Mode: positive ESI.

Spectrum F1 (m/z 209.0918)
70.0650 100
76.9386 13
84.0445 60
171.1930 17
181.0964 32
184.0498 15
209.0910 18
The ion is C10H13N2O3+. Class: Carboxylic acids and derivatives. Eluted at 17.8 min. Collision energy 50.
Structure candidates, most likely first: 1,7-diazatricyclo[7.3.0.03,7]dodecane-2,6,8-trione, O=C1C2CCC(=O)N2C(=O)C2CCCN12 as [M+H]+, p=0.21; Cyclo(Pro-Glu), O=C(O)CCC1NC(=O)C2CCCN2C1=O as [M+H-H2O]+, p=0.10; PyroGlu-Pro, O=C1CCC(C(=O)N2CCCC2C(=O)O)N1 as [M+H-H2O]+, p=0.06; something else, p=0.63
Peak assignments: 209.0910 = C10H13N2O3+ precursor; 181.0964 = C9H13N2O2+ (CO lost); 84.0445 = C4H6NO+; 70.0650 = C4H8N+

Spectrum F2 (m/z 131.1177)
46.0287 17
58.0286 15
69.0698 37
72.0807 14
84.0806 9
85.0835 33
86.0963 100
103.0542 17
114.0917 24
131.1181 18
Ion C6H15N2O+, likely [M+H]+ of C6H14N2O; structure open. Eluted at 17.8 min. Collision energy 50.
Structure candidates for C6H14N2O [M+H]+, most likely first: N-(5-aminopentyl)formamide, NCCCCCNC=O, p=0.45; something else, p=0.55
Peak assignments: 131.1181 = C6H15N2O+ precursor; 114.0917 = C6H12NO+ (NH3 lost); 86.0963 = C5H12N+ (CH3NO lost); 84.0806 = C5H10N+ (CH5NO lost); 72.0807 = C4H10N+ (C2H5NO lost); 69.0698 = C5H9+ (CH6N2O lost); 58.0286 = C2H4NO+ (C4H11N lost); 46.0287 = CH4NO+ (C5H11N lost)

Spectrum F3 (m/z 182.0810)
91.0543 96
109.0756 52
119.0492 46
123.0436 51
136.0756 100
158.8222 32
[M+H]+ of C9H11NO3: Tyrosine, NC(Cc1ccc(O)cc1)C(=O)O. Eluted at 17.8 min. Collision energy 50.
Structure candidates for C9H11NO3 [M+H]+, most likely first: Tyrosine, NC(Cc1ccc(O)cc1)C(=O)O, p=0.91; something else, p=0.09
Peak assignments: 136.0756 = C8H10NO+ tyrosine immonium; 123.0436 = C7H7O2+ (C2H5NO lost); 119.0492 = C8H7O+ (CH5NO2 lost); 91.0543 = C7H7+ benzyl/tropylium

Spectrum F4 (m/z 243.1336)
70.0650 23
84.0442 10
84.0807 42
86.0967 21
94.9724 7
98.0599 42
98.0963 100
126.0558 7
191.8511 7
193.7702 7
The ion is C11H19N2O4+. Eluted at 17.8 min. Collision energy 50.
Peak assignments: 126.0558 = C6H8NO2+; 98.0963 = C6H12N+; 98.0599 = C5H8NO+; 86.0967 = C5H12N+; 84.0807 = C5H10N+; 84.0442 = C4H6NO+; 70.0650 = C4H8N+

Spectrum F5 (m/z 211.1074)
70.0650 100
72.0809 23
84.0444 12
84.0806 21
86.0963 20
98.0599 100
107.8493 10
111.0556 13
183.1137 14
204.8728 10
The ion is C10H15N2O3+. Eluted at 17.8 min. Collision energy 50.
Structure candidates for C10H14N2O3 [M+H]+, most likely first: Cyclic-Pro-hyp, O=C1C2CC(O)CN2C(=O)C2CCCN12, p=0.10; something else, p=0.90
Peak assignments: 111.0556 = C5H7N2O+; 98.0599 = C5H8NO+; 86.0963 = C5H12N+; 84.0806 = C5H10N+; 84.0444 = C4H6NO+; 72.0809 = C4H10N+; 70.0650 = C4H8N+

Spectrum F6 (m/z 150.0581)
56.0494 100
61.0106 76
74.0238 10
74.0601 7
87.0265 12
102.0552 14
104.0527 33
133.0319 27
Neutral formula C5H11NO2S ([M+H]+); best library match Methionine, SMILES CSCCC(N)C(=O)O. Eluted at 17.8 min. Collision energy 50.
Peak assignments: 133.0319 = C5H9O2S+ (NH3 lost); 104.0527 = C4H10NS+ (CH2O2 lost); 102.0552 = C4H8NO2+ (CH4S lost); 87.0265 = C4H7S+ (CH5NO2 lost); 74.0601 = C3H8NO+ (C2H4OS lost); 74.0238 = C2H4NO2+ (C3H8S lost); 61.0106 = C2H5S+ (C3H7NO2 lost); 56.0494 = C3H6N+ (C2H6O2S lost)

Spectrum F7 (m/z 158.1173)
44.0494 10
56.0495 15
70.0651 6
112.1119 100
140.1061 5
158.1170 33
Ion C8H16NO2+, likely [M+H]+ of C8H15NO2; structure open. Class: Carboxylic acids and derivatives. Eluted at 17.8 min. Collision energy 50.
Structure candidates for C8H15NO2 [M+H]+, most likely first: 1-(dimethylamino)-3-methylcyclobutane-1-carboxylic acid, CC1CC(C(=O)O)(N(C)C)C1, p=0.26; something else, p=0.74
Peak assignments: 158.1170 = C8H16NO2+ precursor; 140.1061 = C8H14NO+ (H2O lost); 112.1119 = C7H14N+ (CH2O2 lost); 70.0651 = C4H8N+ (C4H8O2 lost); 56.0495 = C3H6N+; 44.0494 = C2H6N+

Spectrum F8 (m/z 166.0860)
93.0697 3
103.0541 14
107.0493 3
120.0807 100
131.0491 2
Phenylalanine, C9H11NO2, [M+H]+, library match (level 2). SMILES NC(Cc1ccccc1)C(=O)O. Eluted at 17.8 min. Collision energy 50.
Peak assignments: 131.0491 = C9H7O+ (H2O + NH3 lost); 120.0807 = C8H10N+ (CH2O2 lost); 107.0493 = C7H7O+ (C2H5NO lost); 103.0541 = C8H7+ (CH5NO2 lost); 93.0697 = C7H9+ (C2H3NO2 lost)

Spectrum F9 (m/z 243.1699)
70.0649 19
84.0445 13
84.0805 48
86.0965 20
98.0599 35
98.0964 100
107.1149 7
The ion is C12H23N2O3+. Eluted at 17.8 min. Collision energy 50.
Peak assignments: 98.0964 = C6H12N+; 98.0599 = C5H8NO+; 86.0965 = C5H12N+; 84.0805 = C5H10N+; 84.0445 = C4H6NO+; 70.0649 = C4H8N+

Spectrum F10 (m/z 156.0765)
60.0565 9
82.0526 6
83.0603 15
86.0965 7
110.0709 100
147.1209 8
The ion is C6H10N3O2+. Class: Carboxylic acids and derivatives. Eluted at 17.8 min. Collision energy 50.
Peak assignments: 110.0709 = C5H8N3+ (CH2O2 lost); 83.0603 = C4H7N2+ (C2H3NO2 lost)

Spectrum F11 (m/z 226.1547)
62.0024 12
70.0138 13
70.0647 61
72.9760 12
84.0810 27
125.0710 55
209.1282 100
Ion C11H20N3O2+, likely [M+H]+ of C11H19N3O2; structure open. Eluted at 17.8 min. Collision energy 50.
Structure candidates for C11H19N3O2 [M+H]+, most likely first: NCCCCC1NC(=O)C2CCCN2C1=O, p=0.30; something else, p=0.70
Peak assignments: 209.1282 = C11H17N2O2+ (NH3 lost); 125.0710 = C6H9N2O+; 84.0810 = C5H10N+; 70.0647 = C4H8N+; 62.0024 = C4N+

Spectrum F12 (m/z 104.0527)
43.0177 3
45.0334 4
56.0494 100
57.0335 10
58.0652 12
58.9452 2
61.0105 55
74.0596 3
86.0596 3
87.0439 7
The ion is C4H10NS+. May be an in-source fragment. Eluted at 17.8 min. Collision energy 50.
Peak assignments: 61.0105 = C2H5S+ (C2H5N lost); 58.0652 = C3H8N+ (CH2S lost); 56.0494 = C3H6N+ (CH4S lost)

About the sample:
Source: Escherichia coli
Acquired on: Thermo Orbitrap Exploris 240
Sample metadata: dose: 4x MIC; material: culture supernatant; time: 0 h; strain: clinical isolate
Title: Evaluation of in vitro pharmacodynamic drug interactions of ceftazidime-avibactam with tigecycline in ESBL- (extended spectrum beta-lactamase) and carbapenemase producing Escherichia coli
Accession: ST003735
